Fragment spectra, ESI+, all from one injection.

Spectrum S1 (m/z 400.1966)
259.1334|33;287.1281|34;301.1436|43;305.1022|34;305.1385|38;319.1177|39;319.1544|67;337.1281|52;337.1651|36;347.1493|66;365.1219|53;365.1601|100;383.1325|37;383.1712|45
C19H30NO8+; most likely C19H26O8 as [M+NH4]+. No structure assigned. Retention 324 s.
Peak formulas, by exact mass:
259.1334: C16H19O3+
287.1281: C17H19O4+
301.1436: C18H21O4+ (loss of CH9NO4)
305.1022: C16H17O6+ (loss of C3H13NO2)
305.1385: C17H21O5+ (loss of C2H9NO3)
319.1177: C17H19O6+ (loss of C2H11NO2)
319.1544: C18H23O5+ (loss of CH7NO3)
337.1651: C18H25O6+ (loss of CH5NO2)
347.1493: C19H23O6+ (loss of 2 H2O + NH3)
365.1601: C19H25O7+ (loss of H2O + NH3)
383.1712: C19H27O8+ (loss of NH3)

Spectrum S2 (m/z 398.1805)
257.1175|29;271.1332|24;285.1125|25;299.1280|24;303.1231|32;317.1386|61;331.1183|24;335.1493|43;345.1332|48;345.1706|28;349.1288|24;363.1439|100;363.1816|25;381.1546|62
C19H28NO8+; most likely C19H24O8 as [M+NH4]+. No structure assigned. Retention 324 s.
Peak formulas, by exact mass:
257.1175: C16H17O3+
271.1332: C17H19O3+
285.1125: C17H17O4+
299.1280: C18H19O4+ (loss of CH9NO4)
303.1231: C17H19O5+ (loss of C2H9NO3)
317.1386: C18H21O5+ (loss of CH7NO3)
331.1183: C18H19O6+ (loss of CH9NO2)
335.1493: C18H23O6+ (loss of CH5NO2)
349.1288: C18H21O7+ (loss of CH7NO)
363.1439: C19H23O7+ (loss of H2O + NH3)
381.1546: C19H25O8+ (loss of NH3)

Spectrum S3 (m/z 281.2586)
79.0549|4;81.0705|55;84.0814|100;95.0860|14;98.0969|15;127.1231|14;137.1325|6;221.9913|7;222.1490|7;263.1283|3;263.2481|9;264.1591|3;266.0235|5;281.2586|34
The ion is C17H33N2O+. Retention 325 s.
Peak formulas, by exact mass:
81.0705: C6H9+
84.0814: C5H10N+
95.0860: C7H11+
98.0969: C6H12N+
127.1231: C7H15N2+
137.1325: C10H17+
263.2481: C17H31N2+ (loss of H2O)
281.2586: precursor

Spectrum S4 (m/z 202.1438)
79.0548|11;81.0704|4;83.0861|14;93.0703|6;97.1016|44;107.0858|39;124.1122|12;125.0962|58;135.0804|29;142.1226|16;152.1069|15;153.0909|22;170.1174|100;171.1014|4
C10H20NO3+; most likely C10H19NO3 as [M+H]+. No structure assigned. Retention 333 s.
Ranked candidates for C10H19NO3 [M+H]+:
methyl 9-amino-9-oxononanoate, COC(=O)CCCCCCCC(N)=O (42%)
10-amino-10-oxodecanoic acid, NC(=O)CCCCCCCCC(=O)O (3%)
8-amino-3,6-dimethyl-8-oxooctanoic acid, CC(CCC(C)CC(=O)O)CC(N)=O (3%)
none of these (52%)
Peak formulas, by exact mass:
79.0548: C6H7+
81.0704: C6H9+
83.0861: C6H11+
93.0703: C7H9+
97.1016: C7H13+
107.0858: C8H11+ (loss of C2H9NO3)
124.1122: C8H14N+ (loss of C2H6O3)
125.0962: C8H13O+ (loss of C2H7NO2)
135.0804: C9H11O+ (loss of CH9NO2)
142.1226: C8H16NO+ (loss of C2H4O2)
152.1069: C9H14NO+ (loss of CH6O2)
153.0909: C9H13O2+ (loss of CH7NO)
170.1174: C9H16NO2+ (loss of CH4O)
171.1014: C9H15O3+ (loss of CH5N)

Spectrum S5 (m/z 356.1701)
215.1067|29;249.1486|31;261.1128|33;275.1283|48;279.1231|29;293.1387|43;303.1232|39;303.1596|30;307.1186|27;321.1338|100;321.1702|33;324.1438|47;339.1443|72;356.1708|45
C17H26NO7+; most likely C17H22O7 as [M+NH4]+. No structure assigned. Retention 334 s.
Peak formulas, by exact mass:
215.1067: C14H15O2+
249.1486: C15H21O3+
261.1128: C15H17O4+ (loss of C2H9NO3)
275.1283: C16H19O4+ (loss of CH7NO3)
279.1231: C15H19O5+ (loss of C2H7NO2)
293.1387: C16H21O5+ (loss of CH5NO2)
303.1232: C17H19O5+ (loss of 2 H2O + NH3)
307.1186: C16H19O6+ (loss of CH7NO)
321.1338: C17H21O6+ (loss of H2O + NH3)
339.1443: C17H23O7+ (loss of NH3)
356.1708: precursor

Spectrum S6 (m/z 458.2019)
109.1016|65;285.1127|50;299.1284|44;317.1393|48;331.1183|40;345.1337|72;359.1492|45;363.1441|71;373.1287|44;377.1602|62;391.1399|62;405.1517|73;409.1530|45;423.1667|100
C21H32NO10+; most likely C21H28O10 as [M+NH4]+. No structure assigned. Retention 335 s.
Peak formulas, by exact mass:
109.1016: C8H13+
299.1284: C18H19O4+
317.1393: C18H21O5+
331.1183: C18H19O6+
345.1337: C19H21O6+
359.1492: C20H23O6+ (loss of CH9NO4)
363.1441: C19H23O7+ (loss of C2H9NO3)
373.1287: C20H21O7+ (loss of CH11NO3)
377.1602: C20H25O7+ (loss of CH7NO3)
391.1399: C20H23O8+ (loss of CH9NO2)
423.1667: C21H27O9+ (loss of H2O + NH3)

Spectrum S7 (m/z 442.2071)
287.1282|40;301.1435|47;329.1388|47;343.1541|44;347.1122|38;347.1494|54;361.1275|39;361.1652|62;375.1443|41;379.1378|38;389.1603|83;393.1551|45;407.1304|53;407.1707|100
C21H32NO9+; most likely C21H28O9 as [M+NH4]+. No structure assigned. Retention 340 s.
Peak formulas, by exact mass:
301.1435: C18H21O4+
329.1388: C19H21O5+
343.1541: C20H23O5+ (loss of CH9NO4)
347.1494: C19H23O6+ (loss of C2H9NO3)
361.1652: C20H25O6+ (loss of CH7NO3)
375.1443: C20H23O7+ (loss of CH9NO2)
389.1603: C21H25O7+ (loss of 2 H2O + NH3)
393.1551: C20H25O8+ (loss of CH7NO)
407.1707: C21H27O8+ (loss of H2O + NH3)

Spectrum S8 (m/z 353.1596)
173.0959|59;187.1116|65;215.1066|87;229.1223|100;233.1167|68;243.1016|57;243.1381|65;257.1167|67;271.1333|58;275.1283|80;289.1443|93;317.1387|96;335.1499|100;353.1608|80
The ion is C18H25O7+. Retention 340 s.
Peak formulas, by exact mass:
173.0959: C12H13O+
187.1116: C13H15O+
215.1066: C14H15O2+
229.1223: C15H17O2+
243.1016: C15H15O3+
243.1381: C16H19O2+
271.1333: C17H19O3+ (loss of CH6O4)
275.1283: C16H19O4+ (loss of C2H6O3)
289.1443: C17H21O4+ (loss of CH2O2 + H2O)
317.1387: C18H21O5+ (loss of 2 H2O)
335.1499: C18H23O6+ (loss of H2O)
353.1608: precursor

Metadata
Source given for the study: environmental samples
Instrument: Q Exactive
Preparation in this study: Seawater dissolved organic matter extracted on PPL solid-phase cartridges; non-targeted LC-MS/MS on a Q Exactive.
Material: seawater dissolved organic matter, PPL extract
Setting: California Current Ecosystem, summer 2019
Extract: PPL solid-phase extraction
Title: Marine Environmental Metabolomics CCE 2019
